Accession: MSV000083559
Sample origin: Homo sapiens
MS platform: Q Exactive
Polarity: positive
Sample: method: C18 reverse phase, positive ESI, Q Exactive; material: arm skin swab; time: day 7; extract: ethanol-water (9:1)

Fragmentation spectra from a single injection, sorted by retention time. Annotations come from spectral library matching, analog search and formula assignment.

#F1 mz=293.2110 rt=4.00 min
strong (>30%): 293.211 [precursor] 275.201 [C18H27O2+ loss of H2O] 194.126 151.112 [C10H15O+ loss of C8H14O2] 125.096 95.086 [C7H11+ loss of C11H18O3] 95.049 [C6H7O+ loss of C12H22O2] 81.070 [C6H9+] 55.055 [C4H7+] 55.018 [C3H3O+]
medium (5-30%): 193.123 [C12H17O2+ loss of C6H12O] 177.128 [C12H17O+ loss of C6H12O2] 149.096 67.055 [C5H7+]
Annotation?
The ion is C18H29O3+. Likely class: Fatty Acyls. Confidence 0.99.

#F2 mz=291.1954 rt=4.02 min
strong (>30%): 291.195 [precursor] 165.091 [C10H13O2+ loss of C8H14O]
medium (5-30%): 245.190 [C17H25O+ loss of CH2O2] 193.123 [C12H17O2+ loss of C6H10O] 171.102 [C9H15O3+ loss of C9H12] 151.112 [C10H15O+ loss of C8H12O2] 135.081 125.096 109.101 [C8H13+ loss of C10H14O3] 107.086 [C8H11+ loss of C10H16O3] 93.070 [C7H9+ loss of C11H18O3] 79.055 [C6H7+] 71.086 [C5H11+] 67.055 [C5H7+]
What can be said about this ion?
The ion is C18H27O3+. Confidence 0.98.

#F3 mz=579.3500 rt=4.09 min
strong (>30%): 579.351 [precursor] 245.139 227.128 189.112 [C9H17O4+] 125.096 109.101 [C8H13+] 107.086 [C8H11+] 97.101 [C7H13+] 95.086 [C7H11+] 81.070 [C6H9+]
medium (5-30%): 121.101 109.065 [C7H9O+] 93.070 [C7H9+] 83.086 [C6H11+]
Identity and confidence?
The ion is C30H52NaO9+. This ion alone may not settle the call. Confidence 0.92.

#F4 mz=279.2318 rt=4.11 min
strong (>30%): 279.232 [precursor] 109.101 [C8H13+ loss of C10H18O2] 95.086 [C7H11+ loss of C11H20O2] 81.070 [C6H9+ loss of C12H22O2] 67.055 [C5H7+]
medium (5-30%): 173.133 149.133 [C11H17+ loss of C7H14O2] 137.133 [C10H17+ loss of C8H14O2] 135.117 [C10H15+ loss of C8H16O2] 123.117 [C9H15+ loss of C9H16O2] 121.101 107.086 [C8H11+ loss of C10H20O2] 93.070 [C7H9+ loss of C11H22O2] 69.070 [C5H9+]
Annotation?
The ion is C18H31O2+. Likely class: Fatty Acyls. Confidence 1.00.

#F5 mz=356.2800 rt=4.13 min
strong (>30%): 339.254 [C20H35O4+ loss of NH3] 321.243 [C20H33O3+ loss of H2O + NH3] 167.107 [C10H15O2+ loss of C10H23NO2] 139.112 [C9H15O+] 135.117 [C10H15+] 121.101 109.101 [C8H13+] 107.086 [C8H11+] 95.086 [C7H11+] 93.070 [C7H9+] 81.070 [C6H9+] 79.055 [C6H7+] 71.050 [C4H7O+] 67.055 [C5H7+]
Best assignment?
C20H38NO4+; most likely C20H34O4 as [M+NH4]+. No structure assigned. Confidence 0.95.

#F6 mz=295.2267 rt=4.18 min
strong (>30%): 277.216 [C18H29O2+ loss of H2O] 179.143 [C12H19O+ loss of C6H12O2] 135.117 [C10H15+ loss of C8H16O3] 121.101 99.081 [C6H11O+ loss of C12H20O2] 93.070 [C7H9+] 81.070 [C6H9+] 71.086 [C5H11+]
medium (5-30%): 180.147 151.112 [C10H15O+ loss of C8H16O2] 107.086 [C8H11+ loss of C10H20O3] 95.086 [C7H11+] 79.055 [C6H7+] 67.055 [C5H7+]
What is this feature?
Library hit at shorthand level: FA 18:3;O | C18H30O3 | [M+H]+. Belongs to fatty acid.

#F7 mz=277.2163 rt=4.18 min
strong (>30%): 277.216 [precursor] 179.143 [C12H19O+ loss of C6H10O] 135.117 [C10H15+ loss of C8H14O2] 121.101 107.086 [C8H11+ loss of C10H18O2] 99.081 [C6H11O+ loss of C12H18O] 95.086 [C7H11+ loss of C11H18O2] 93.070 [C7H9+ loss of C11H20O2] 81.070 [C6H9+ loss of C12H20O2] 79.055 [C6H7+ loss of C12H22O2] 71.086 [C5H11+] 67.055 [C5H7+]
medium (5-30%): 149.133 [C11H17+ loss of C7H12O2] 91.054 [C7H7+ loss of C11H22O2]
Which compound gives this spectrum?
The ion is C18H29O2+. Confidence 1.00.

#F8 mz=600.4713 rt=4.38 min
strong (>30%): 133.086 89.060 [C4H9O2+] 71.086 [C5H11+] 57.070 [C4H9+]
medium (5-30%): 447.348 177.113 [C8H17O4+] 117.091 [C6H13O2+] 111.117 [C8H15+] 99.117 [C7H15+] 97.101 [C7H13+] 87.044 [C4H7O2+] 85.101 [C6H13+] 73.065 [C4H9O+]
weak (<5%): 69.070 [C5H9+]
Best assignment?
[M+NH4]+ of Polidocanol (C30H62O10); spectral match. CCCCCCCCCCCCOCCOCCOCCOCCOCCOCCOCCOCCOCCO Chain, branch and double-bond positions are not determined. (Organooxygen compounds)

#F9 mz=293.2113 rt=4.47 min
strong (>30%): 293.211 [precursor] 151.112 [C10H15O+ loss of C8H14O2] 95.049 [C6H7O+ loss of C12H22O2]
medium (5-30%): 275.201 [C18H27O2+ loss of H2O] 223.133 [C13H19O3+ loss of C5H10] 177.128 [C12H17O+ loss of C6H12O2] 165.128 [C11H17O+ loss of C7H12O2] 163.112 [C11H15O+ loss of C7H14O2] 149.096 107.086 [C8H11+ loss of C10H18O3] 95.086 [C7H11+ loss of C11H18O3] 93.070 [C7H9+] 81.070 [C6H9+] 71.086 [C5H11+]
What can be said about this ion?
The ion is C18H29O3+. Confidence 1.00.

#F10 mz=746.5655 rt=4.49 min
strong (>30%): 133.086 89.060 [C4H9O2+] 71.086 [C5H11+] 57.070 [C4H9+]
medium (5-30%): 177.113 [C8H17O4+] 117.091 [C6H13O2+] 87.044 [C4H7O2+] 85.101 [C6H13+] 73.065 [C4H9O+] 69.070 [C5H9+]
weak (<5%): 131.071 113.133 111.117 99.117 [C7H15+]
Which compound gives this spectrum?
C37H80NO13+; most likely C37H76O13 as [M+NH4]+. No structure assigned. Likely class: Organooxygen compounds. Confidence 0.98.
Chance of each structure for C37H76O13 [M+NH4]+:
0.30 CCCCCCCCCCCCCOCCOCCOCCOCCOCCOCCOCCOCCOCCOCCOCCOCCO
0.06 CC(C)CCCCCCCCCCOCCOCCOCCOCCOCCOCCOCCOCCOCCOCCOCCOCCO
0.64 other

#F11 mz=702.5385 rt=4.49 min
strong (>30%): 133.086 89.060 [C4H9O2+] 71.086 [C5H11+] 57.070 [C4H9+]
medium (5-30%): 177.113 [C8H17O4+] 117.091 [C6H13O2+] 87.044 [C4H7O2+] 85.101 [C6H13+] 73.065 [C4H9O+] 69.070 [C5H9+]
weak (<5%): 113.133 111.117 [C8H15+] 99.117 [C7H15+] 90.063
Best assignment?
C35H76NO12+; most likely C35H72O12 as [M+NH4]+. No structure assigned. Likely class: Organooxygen compounds. Confidence 0.96.
Chance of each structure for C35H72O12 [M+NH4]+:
0.30 CCCCCCCCCCCCCOCCOCCOCCOCCOCCOCCOCCOCCOCCOCCOCCO
0.08 CC(C)CCCCCCCCCCOCCOCCOCCOCCOCCOCCOCCOCCOCCOCCOCCO
0.62 other

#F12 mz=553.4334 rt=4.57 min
strong (>30%): 133.086 89.060 [C4H9O2+] 71.086 [C5H11+] 57.070 [C4H9+]
medium (5-30%): 447.348 177.113 [C8H17O4+] 117.091 [C6H13O2+] 87.044 [C4H7O2+] 85.101 [C6H13+] 73.065 [C4H9O+] 69.070 [C5H9+]
weak (<5%): 111.117 [C8H15+] 99.117 97.101
Which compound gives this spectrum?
C29H61O9+; most likely C29H60O9 as [M+H]+. No structure assigned. Likely class: Organooxygen compounds. Confidence 0.98.
Chance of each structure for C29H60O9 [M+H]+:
0.27 CCCCCCCCCCCCCOCCOCCOCCOCCOCCOCCOCCOCCO
0.03 CCCCCCC(C)CCCCCOCCOCCOCCOCCOCCOCCOCCOCCO (in silico)
0.70 other

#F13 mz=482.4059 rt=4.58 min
strong (>30%): 133.086 89.060 85.101 [C6H13+] 71.086 [C5H11+] 57.070 [C4H9+]
medium (5-30%): 465.379 [C25H53O7+ loss of NH3] 283.175 [C12H27O7+ loss of C13H29N] 177.113 99.117 [C7H15+] 69.070 [C5H9+]
weak (<5%): 466.382 113.133 111.117 90.063
Which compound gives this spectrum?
C25H56NO7+; most likely C25H52O7 as [M+NH4]+. No structure assigned. Likely class: Organooxygen compounds. Confidence 1.00.
Chance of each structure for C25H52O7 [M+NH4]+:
0.30 CCCCCCCCCCCCCOCCOCCOCCOCCOCCOCCO
0.11 CC(C)CCCCCCCCCCOCCOCCOCCOCCOCCOCCO
0.59 other

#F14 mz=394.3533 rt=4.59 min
strong (>30%): 377.327 [C21H45O5+ loss of NH3] 195.123 [C8H19O5+ loss of C13H29N] 133.086 89.060 85.101 [C6H13+] 71.086 [C5H11+] 57.070 [C4H9+]
medium (5-30%): 378.330 196.126 177.113 151.097 [C6H15O4+] 107.070 [C4H11O3+] 99.117 [C7H15+]
weak (<5%): 90.063
Identity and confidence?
C21H48NO5+; most likely C21H44O5 as [M+NH4]+. No structure assigned. Likely class: Organooxygen compounds. Confidence 0.99.
Chance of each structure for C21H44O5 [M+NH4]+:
0.30 2-[2-[2-(2-tridecoxyethoxy)ethoxy]ethoxy]ethanol, CCCCCCCCCCCCCOCCOCCOCCOCCO
0.05 2-[2-[2-[2-(11-methyldodecoxy)ethoxy]ethoxy]ethoxy]ethanol, CC(C)CCCCCCCCCCOCCOCCOCCOCCO
0.65 other

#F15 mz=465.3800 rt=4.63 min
strong (>30%): 133.086 89.060 71.086 [C5H11+] 57.070 [C4H9+]
medium (5-30%): 283.175 [C12H27O7+ loss of C13H26] 180.990 177.113 85.101 [C6H13+]
weak (<5%): 447.349 99.117 90.063 83.086 73.065 69.070 [C5H9+]
What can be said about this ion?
C25H53O7+; most likely C25H52O7 as [M+H]+. No structure assigned. Likely class: Organooxygen compounds. Confidence 0.97.
Chance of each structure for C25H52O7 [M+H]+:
0.30 CCCCCCCCCCCCCOCCOCCOCCOCCOCCOCCO
0.12 CC(C)CCCCCCCCCCOCCOCCOCCOCCOCCOCCO
0.58 other

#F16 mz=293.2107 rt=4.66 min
strong (>30%): 293.211 [precursor] 163.112 [C11H15O+ loss of C7H14O2] 151.112 [C10H15O+ loss of C8H14O2] 95.049 [C6H7O+ loss of C12H22O2]
medium (5-30%): 275.201 [C18H27O2+ loss of H2O] 223.134 [C13H19O3+ loss of C5H10] 177.128 [C12H17O+ loss of C6H12O2] 165.128 [C11H17O+ loss of C7H12O2] 149.097 107.086 [C8H11+ loss of C10H18O3] 95.086 [C7H11+ loss of C11H18O3] 81.070 [C6H9+] 71.086 [C5H11+] 67.055 [C5H7+]
What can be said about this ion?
The ion is C18H29O3+. Confidence 1.00.

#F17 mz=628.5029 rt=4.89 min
strong (>30%): 133.086 89.060 [C4H9O2+] 71.086 [C5H11+] 57.070 [C4H9+]
medium (5-30%): 447.348 177.113 [C8H17O4+] 117.091 [C6H13O2+] 87.044 [C4H7O2+] 85.101 [C6H13+] 83.086 [C6H11+] 73.065 [C4H9O+]
weak (<5%): 97.101 [C7H13+] 81.070 69.070 [C5H9+]
Annotation?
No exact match. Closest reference: Polidocanol, CCCCCCCCCCCCOCCOCCOCCOCCOCCOCCOCCOCCOCCO ([M+NH4]+ 600.4681), shifted by +28.0313 (+C2H4). Likely C32H66O10, observed as [M+NH4]+. Likely change: C2H4 more (chain two carbons longer, or two methyls). The formula is firmer than the structure.

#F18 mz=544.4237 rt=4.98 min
strong (>30%): 359.208 [C18H31O7+ loss of C12H27N] 165.092 [C10H13O2+] 133.086 121.065 [C8H9O+] 89.060 71.086 [C5H11+] 57.070 [C4H9+]
medium (5-30%): 333.280 289.252 [C20H33O+] 209.118 [C12H17O3+] 177.113 109.102 [C8H13+] 85.102 [C6H13+] 81.070 [C6H9+]
Identity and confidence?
C30H58NO7+; most likely C30H54O7 as [M+NH4]+. No structure assigned. Likely class: Benzene and substituted derivatives. Confidence 0.98.

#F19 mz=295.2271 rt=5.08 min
strong (>30%): 295.227 [precursor] 277.216 [C18H29O2+ loss of H2O] 151.112 [C10H15O+ loss of C8H16O2] 139.112 [C9H15O+ loss of C9H16O2] 137.096 [C9H13O+ loss of C9H18O2] 121.101 119.086 [C9H11+ loss of C9H20O3] 109.101 [C8H13+ loss of C10H18O3] 95.086 [C7H11+] 93.070 [C7H9+] 90.977 81.070 [C6H9+] 69.070 [C5H9+] 67.055 [C5H7+]
Which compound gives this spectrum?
The ion is C18H31O3+. Confidence 1.00.

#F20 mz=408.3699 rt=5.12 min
strong (>30%): 156.139 [C9H18NO+] 103.076 [C5H11O2+] 89.060 71.086 [C5H11+] 59.050 [C3H7O+] 57.070 [C4H9+]
medium (5-30%): 257.045 209.139 [C9H21O5+ loss of C13H29N] 147.102 [C7H15O3+] 133.086 109.102 [C8H13+] 95.086 [C7H11+] 85.102 [C6H13+] 81.070 [C6H9+]
What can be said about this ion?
The ion is C22H50NO5+. Likely class: Organooxygen compounds. Confidence 0.97.

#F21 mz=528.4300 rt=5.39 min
strong (>30%): 191.107 [C12H15O2+] 167.107 [C10H15O2+] 145.102 [C11H13+] 131.086 [C10H11+] 119.086 [C9H11+] 109.101 [C8H13+] 99.044 [C5H7O2+] 95.086 [C7H11+] 95.049 [C6H7O+] 93.070 [C7H9+] 87.044 [C4H7O2+] 81.070 [C6H9+] 71.086 [C5H11+] 57.070 [C4H9+]
What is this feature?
C30H58NO6+; most likely C30H54O6 as [M+NH4]+. No structure assigned. Confidence 0.91.

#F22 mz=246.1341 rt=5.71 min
strong (>30%): 186.113 [C9H16NO3+ loss of C2H4O2] 172.097 [C8H14NO3+ loss of C3H6O2] 101.060 [C5H9O2+ loss of C6H11NO3] 87.044 [C4H7O2+ loss of C7H13NO3]
medium (5-30%): 130.087 [C6H12NO2+ loss of C5H8O3] 124.087 86.060 [C4H8NO+ loss of C7H12O4]
weak (<5%): 242.042 187.116 173.101 113.061 102.064 88.048 73.029
What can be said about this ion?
C11H20NO5+; most likely C11H19NO5 as [M+H]+. No structure assigned. Likely class: Carboxylic acids and derivatives. Confidence 0.92.
Chance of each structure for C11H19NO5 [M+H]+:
0.14 CCC(=O)OCCN(CCOC(C)=O)C(C)=O (in silico)
0.05 CCC(=O)N(CCOC(C)=O)CCOC(C)=O (in silico)
0.81 other

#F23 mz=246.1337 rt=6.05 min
strong (>30%): 186.113 [C9H16NO3+ loss of C2H4O2] 172.097 [C8H14NO3+ loss of C3H6O2] 101.060 [C5H9O2+ loss of C6H11NO3] 87.044 [C4H7O2+ loss of C7H13NO3]
medium (5-30%): 173.100 130.086 [C6H12NO2+ loss of C5H8O3] 124.087
weak (<5%): 146.055 135.925 112.076 100.076 86.061 63.998 57.034
Identity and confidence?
C11H20NO5+; most likely C11H19NO5 as [M+H]+. No structure assigned. Likely class: Carboxylic acids and derivatives. Confidence 0.91.
Chance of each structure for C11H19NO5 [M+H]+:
0.14 CCC(=O)OCCN(CCOC(C)=O)C(C)=O (in silico)
0.05 CCC(=O)N(CCOC(C)=O)CCOC(C)=O (in silico)
0.81 other

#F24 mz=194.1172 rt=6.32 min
strong (>30%): 194.118 [precursor] 135.044 [C8H7O2+ loss of C3H9N]
medium (5-30%): 89.060 58.066 [C3H8N+ loss of C8H8O2]
weak (<5%): 149.060 136.087 136.048 135.117 [C10H15+ loss of CHNO2] 133.086 121.101 107.086 107.049 93.070 [C7H9+ loss of C4H7NO2] 87.044 [C4H7O2+ loss of C7H9N]
Identity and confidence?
The ion is C11H16NO2+. Confidence 1.00.
Chance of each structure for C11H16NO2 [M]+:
0.15 (4-carboxyphenyl)methyl-trimethylazanium, C[N+](C)(C)Cc1ccc(C(=O)O)cc1
0.85 other

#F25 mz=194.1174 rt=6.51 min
strong (>30%): 194.117 [precursor] 135.044 [C8H7O2+ loss of C3H9N]
medium (5-30%): 89.060 87.044 [C4H7O2+ loss of C7H9N] 58.066 [C3H8N+ loss of C8H8O2]
weak (<5%): 136.087 136.048 135.117 [C10H15+ loss of CHNO2] 135.092 133.086 99.873 59.050 [C3H7O+ loss of C8H9NO] 52.911
Which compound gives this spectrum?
The ion is C11H16NO2+. Confidence 1.00.
Chance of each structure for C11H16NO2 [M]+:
0.15 (4-carboxyphenyl)methyl-trimethylazanium, C[N+](C)(C)Cc1ccc(C(=O)O)cc1
0.85 other

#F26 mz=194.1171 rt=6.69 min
strong (>30%): 194.117 [precursor] 135.044 [C8H7O2+ loss of C3H9N]
medium (5-30%): 89.060 87.044 [C4H7O2+ loss of C7H9N] 58.066 [C3H8N+ loss of C8H8O2]
weak (<5%): 177.113 152.119 136.087 136.048 135.117 [C10H15+ loss of CHNO2] 135.092 133.086 107.049 86.932
Best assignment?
The ion is C11H16NO2+. Confidence 1.00.
Chance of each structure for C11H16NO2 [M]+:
0.35 (4-carboxyphenyl)methyl-trimethylazanium, C[N+](C)(C)Cc1ccc(C(=O)O)cc1
0.65 other

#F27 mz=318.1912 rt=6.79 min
strong (>30%): 113.060 [C6H9O2+]
medium (5-30%): 114.063 80.948 55.018 [C3H3O+]
weak (<5%): 220.106 181.949 177.915 135.116 91.924 90.977 87.044 82.945
Best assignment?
C15H28NO6+; most likely C15H24O6 as [M+NH4]+. No structure assigned. Confidence 0.98.
Chance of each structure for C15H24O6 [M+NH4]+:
0.40 2-[2-(2-prop-2-enoyloxypropoxy)propoxy]propyl prop-2-enoate, C=CC(=O)OCC(C)OCC(C)OCC(C)OC(=O)C=C
0.13 C=CC(=O)OCC(C)OCC(C)OC(C)COC(=O)C=C
0.08 C=CC(=O)OC(C)COCC(C)OCC(C)OC(=O)C=C
0.03 C=CC(=O)OCC(C)OC(C)COCC(C)OC(=O)C=C
0.03 3-[3-(3-prop-2-enoyloxypropoxy)propoxy]propyl prop-2-enoate, C=CC(=O)OCCCOCCCOCCCOC(=O)C=C
0.33 other

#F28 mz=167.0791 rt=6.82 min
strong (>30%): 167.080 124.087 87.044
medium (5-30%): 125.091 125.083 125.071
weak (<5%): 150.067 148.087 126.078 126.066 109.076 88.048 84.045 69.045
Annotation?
Unknown.

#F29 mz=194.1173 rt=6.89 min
strong (>30%): 194.117 [precursor] 135.044 [C8H7O2+ loss of C3H9N]
medium (5-30%): 135.116 [C10H15+ loss of CHNO2] 89.060 87.044 [C4H7O2+ loss of C7H9N] 58.066 [C3H8N+ loss of C8H8O2]
weak (<5%): 152.119 149.059 136.087 136.047 135.092 133.086 121.064 [C8H9O+ loss of C3H7NO] 59.050
Best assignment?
The ion is C11H16NO2+. Confidence 1.00.
Chance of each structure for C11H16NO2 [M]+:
0.15 (4-carboxyphenyl)methyl-trimethylazanium, C[N+](C)(C)Cc1ccc(C(=O)O)cc1
0.85 other

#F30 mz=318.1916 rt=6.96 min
strong (>30%): 113.060 [C6H9O2+]
medium (5-30%): 181.950 114.063 90.977 82.945 80.948 55.018 [C3H3O+]
weak (<5%): 306.138 182.894 87.044 [C4H7O2+] 82.950
What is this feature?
C15H28NO6+; most likely C15H24O6 as [M+NH4]+. No structure assigned. Confidence 0.98.
Chance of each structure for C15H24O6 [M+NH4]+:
0.40 2-[2-(2-prop-2-enoyloxypropoxy)propoxy]propyl prop-2-enoate, C=CC(=O)OCC(C)OCC(C)OCC(C)OC(=O)C=C
0.13 C=CC(=O)OCC(C)OCC(C)OC(C)COC(=O)C=C
0.08 C=CC(=O)OC(C)COCC(C)OCC(C)OC(=O)C=C
0.03 C=CC(=O)OCC(C)OC(C)COCC(C)OC(=O)C=C
0.03 3-[3-(3-prop-2-enoyloxypropoxy)propoxy]propyl prop-2-enoate, C=CC(=O)OCCCOCCCOCCCOC(=O)C=C
0.33 other

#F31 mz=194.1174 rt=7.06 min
strong (>30%): 194.117 [precursor] 135.044 [C8H7O2+ loss of C3H9N]
medium (5-30%): 136.048 89.060 87.044 [C4H7O2+ loss of C7H9N] 58.066 [C3H8N+ loss of C8H8O2]
weak (<5%): 181.181 151.097 136.087 135.116 [C10H15+ loss of CHNO2] 135.092 108.081 107.049 50.992
Annotation?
The ion is C11H16NO2+. Confidence 1.00.
Chance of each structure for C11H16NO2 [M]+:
0.35 (4-carboxyphenyl)methyl-trimethylazanium, C[N+](C)(C)Cc1ccc(C(=O)O)cc1
0.65 other

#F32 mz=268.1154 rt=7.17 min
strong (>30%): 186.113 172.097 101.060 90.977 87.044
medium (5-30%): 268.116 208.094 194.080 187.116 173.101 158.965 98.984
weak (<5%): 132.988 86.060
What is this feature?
Not annotated.

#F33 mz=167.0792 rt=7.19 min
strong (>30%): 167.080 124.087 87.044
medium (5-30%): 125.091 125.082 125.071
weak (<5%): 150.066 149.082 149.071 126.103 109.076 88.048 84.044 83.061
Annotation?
No annotation.
